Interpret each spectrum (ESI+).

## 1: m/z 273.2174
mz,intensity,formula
81.070,60,C6H9+
86.097,999,C5H12N+
87.100,71,
90.977,177,
95.085,77,C7H11+
97.065,101,C6H9O+
144.081,55,C10H10N+
160.133,527,C8H18NO2+
199.181,55,C11H23N2O+ loss of C3H6O2
273.217,64,C14H29N2O3+ precursor
Call: C14H29N2O3+; most likely C14H28N2O3 as [M+H]+. No structure assigned. Elutes at 189 s.

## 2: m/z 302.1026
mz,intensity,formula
107.049,126,C7H7O+
121.065,325,C8H9O+
124.076,175,C7H10NO+
133.065,121,C9H9O+
136.040,999,C7H6NO2+
149.060,156,C9H9O2+
154.050,380,C7H8NO3+
165.055,124,C9H9O3+
180.102,883,
257.128,126,
Call: C16H16NO5+; most likely C16H15NO5 as [M+H]+. No structure assigned. Elutes at 192 s.

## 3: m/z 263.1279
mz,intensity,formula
126.092,102,
128.954,36,
138.092,209,
149.060,46,C9H9O2+
161.060,160,C10H9O2+
191.070,57,C11H11O3+ loss of C4H8O
203.107,999,C13H15O2+ loss of C2H4O2
204.110,146,
245.117,40,
263.128,34,C15H19O4+ precursor
Call: Ion formula C15H19O4+; adduct and structure open. Elutes at 200 s.

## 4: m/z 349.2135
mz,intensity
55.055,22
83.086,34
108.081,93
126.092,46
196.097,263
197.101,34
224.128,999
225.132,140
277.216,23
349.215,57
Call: Unassigned. Elutes at 217 s.

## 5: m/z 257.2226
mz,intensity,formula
69.070,97,C5H9+
81.070,167,C6H9+
95.086,102,C7H11+
121.101,101,C9H13+
123.117,73,C9H15+
135.117,140,C10H15+
194.191,208,C13H24N+ loss of CH5NO2
222.186,99,C14H24NO+ loss of H2O + NH3
240.196,999,C14H26NO2+ loss of NH3
241.199,159,
Call: C14H29N2O2+; most likely C14H28N2O2 as [M+H]+. No structure assigned. Elutes at 219 s.
Possible structures (probability): 0.44 tetradecanediamide, NC(=O)CCCCCCCCCCCCC(N)=O as [M+H]+ | 0.07 13-cyanotridecanoic acid, N#CCCCCCCCCCCCCC(=O)O as [M+NH4]+ | 0.49 other

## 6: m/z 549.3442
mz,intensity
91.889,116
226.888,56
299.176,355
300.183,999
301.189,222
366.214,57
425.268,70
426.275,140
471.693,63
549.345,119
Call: No confident match or formula. Elutes at 222 s.

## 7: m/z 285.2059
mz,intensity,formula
81.070,195,C6H9+
83.086,191,C6H11+
93.070,404,C7H9+
95.086,236,C7H11+
107.086,284,C8H11+
121.101,560,C9H13+
133.101,194,C10H13+
135.117,249,C10H15+
249.185,999,C16H25O2+ loss of 2 H2O
250.189,241,
Call: Ion formula C16H29O4+; adduct and structure open. Elutes at 237 s.

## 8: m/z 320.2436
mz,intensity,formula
107.086,57,C8H11+
121.101,96,C9H13+
135.117,82,C10H15+
137.097,73,C9H13O+
150.092,52,C9H12NO+
231.175,52,C16H23O+ loss of H11NO4
249.185,999,C16H25O2+ loss of H9NO3
250.188,228,
267.196,198,C16H27O3+ loss of 2 H2O + NH3
285.206,78,C16H29O4+ loss of H2O + NH3
Call: C16H34NO5+; most likely C16H30O5 as [M+NH4]+. No structure assigned. Elutes at 237 s.

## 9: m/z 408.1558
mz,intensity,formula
81.070,90,C6H9+
90.977,227,
263.082,999,C16H11N2O2+
264.085,219,
281.092,486,C16H13N2O3+
309.087,611,C17H13N2O4+ loss of C5H9NO
310.090,125,
355.263,94,
362.150,83,C21H20N3O3+ loss of CH2O2
408.156,317,C22H22N3O5+ precursor
Call: C22H22N3O5+; most likely C22H21N3O5 as [M+H]+. No structure assigned. Elutes at 255 s.
Possible structures for C22H21N3O5 [M+H]+ (probability): 0.23 CC(C)C(NC(=O)c1cc2c([nH]c3ccccc32)c(-c2ccc(CO)o2)n1)C(=O)O (in silico) | 0.77 other

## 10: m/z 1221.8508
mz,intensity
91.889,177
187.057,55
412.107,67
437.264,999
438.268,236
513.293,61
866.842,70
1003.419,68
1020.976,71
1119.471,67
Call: Unassigned. Elutes at 297 s.

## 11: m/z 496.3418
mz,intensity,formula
57.070,83,C4H9+
69.070,77,C5H9+
81.070,62,C6H9+
86.097,163,C5H12N+
95.086,104,C7H11+
104.107,999,C5H14NO+
109.101,103,C8H13+
184.074,979,C5H15NO4P+
299.258,403,C18H35O3+
300.261,81,
Call: Ion formula C24H51NO7P+; adduct and structure open. Class: Glycerophospholipids. Elutes at 322 s.

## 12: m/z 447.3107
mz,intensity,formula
81.070,105,C6H9+
95.086,97,C7H11+
99.044,113,C5H7O2+
147.117,140,C11H15+
161.133,133,C12H17+
173.133,96,C13H17+
255.211,861,C19H27+
256.214,154,
273.221,999,C19H29O+
274.224,215,
Call: C27H43O5+; most likely C27H42O5 as [M+H]+. No structure assigned. Elutes at 338 s.
Possible structures for C27H42O5 [M+H]+ (probability): 0.30 CC1COC2(OC3CC4C5CCC6CC(O)CCC6(C)C5CCC4(C)C3C2C)C(O)C1=O | 0.04 CC1C2C(CC3C4CCC5CC(O)CCC5(C)C4CCC32C)OC12CCC(C(=O)O)CO2 (in silico) | 0.66 other

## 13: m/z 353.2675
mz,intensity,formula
67.055,134,C5H7+
80.948,140,
81.070,258,C6H9+
90.977,152,
95.086,247,C7H11+
107.086,152,C8H11+
109.101,165,C8H13+
121.065,145,
261.221,176,C18H29O+ loss of C3H8O3
353.266,999,C21H37O4+ precursor
Call: C21H36O4, [M+H]+: MG 18:3 or an isomer (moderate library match). The chain is known only by its carbons and double bonds. Elutes at 352 s.

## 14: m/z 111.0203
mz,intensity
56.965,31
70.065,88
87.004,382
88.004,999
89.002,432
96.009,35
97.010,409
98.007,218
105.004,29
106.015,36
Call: No confident match or formula. Elutes at 354 s.

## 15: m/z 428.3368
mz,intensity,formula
57.070,279,C4H9+
71.086,504,C5H11+
85.101,561,C6H13+
89.060,659,
121.065,636,C8H9O+
133.086,269,
165.091,999,C10H13O2+
271.154,997,C14H23O5+
272.158,215,
343.222,378,
Call: C24H46NO5+; most likely C24H42O5 as [M+NH4]+. No structure assigned. Elutes at 368 s.

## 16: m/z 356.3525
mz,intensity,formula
57.070,300,C4H9+
69.070,320,C5H9+
81.070,455,C6H9+
83.086,418,C6H11+
95.086,333,C7H11+
97.101,485,C7H13+
135.117,290,C10H15+
321.316,308,C22H41O+ loss of H2O + NH3
338.342,999,C22H44NO+ loss of H2O
339.345,329,
Call: Ion formula C22H46NO2+; adduct and structure open. Elutes at 389 s.

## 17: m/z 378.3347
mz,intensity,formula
72.081,166,C4H10N+
81.019,310,
89.060,270,
90.977,172,
118.086,199,C5H12NO2+
133.086,176,
184.889,172,
195.124,206,
222.147,214,C11H21NNaO2+
378.335,999,C22H45NNaO2+ precursor
Call: Ion formula C22H45NNaO2+; adduct and structure open. This ion alone may not settle the call. Elutes at 390 s.

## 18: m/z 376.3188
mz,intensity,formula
85.065,47,C5H9O+
90.977,77,
91.889,63,
95.086,46,C7H11+
97.065,126,C6H9O+
99.044,62,C5H7O2+
111.081,49,C7H11O+
113.060,74,C6H9O2+
123.081,62,C8H11O+
376.319,999,C22H43NNaO2+ precursor
Call: Ion formula C22H43NNaO2+; adduct and structure open. This ion alone may not settle the call. Elutes at 408 s.

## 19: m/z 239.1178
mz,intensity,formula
89.060,87,
90.977,100,
118.065,129,C8H8N+
123.081,132,C8H11O+
146.060,430,C9H8NO+ loss of C6H7N
147.068,384,C9H9NO+•
198.092,128,C13H12NO+ loss of C2H3N
211.123,73,C14H15N2+ loss of CO
224.094,80,C14H12N2O+•
239.118,999,C15H15N2O+ precursor
Call: C15H15N2O+; most likely C15H14N2O as [M+H]+. No structure assigned. Elutes at 431 s.
Possible structures for C15H14N2O [M+H]+ (probability): 0.10 1-methyl-3-(pyridin-4-ylmethyl)-3H-indol-2-one, CN1C(=O)C(Cc2ccncc2)c2ccccc21 | 0.03 1-methyl-3-(pyridin-3-ylmethyl)-3H-indol-2-one, CN1C(=O)C(Cc2cccnc2)c2ccccc21 | 0.87 other

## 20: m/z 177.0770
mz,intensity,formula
82.053,191,
94.053,202,C5H6N2+•
95.060,358,C5H7N2+ loss of C3H2N2O
110.071,155,C5H8N3+ loss of C3HNO
122.071,155,C6H8N3+ loss of C2HNO
134.072,423,C7H8N3+ loss of HNCO
135.079,858,C7H9N3+•
136.087,332,
137.083,999,
161.082,328,
Call: Best ion formula, uncertain: C8H9N4O+. Elutes at 441 s.

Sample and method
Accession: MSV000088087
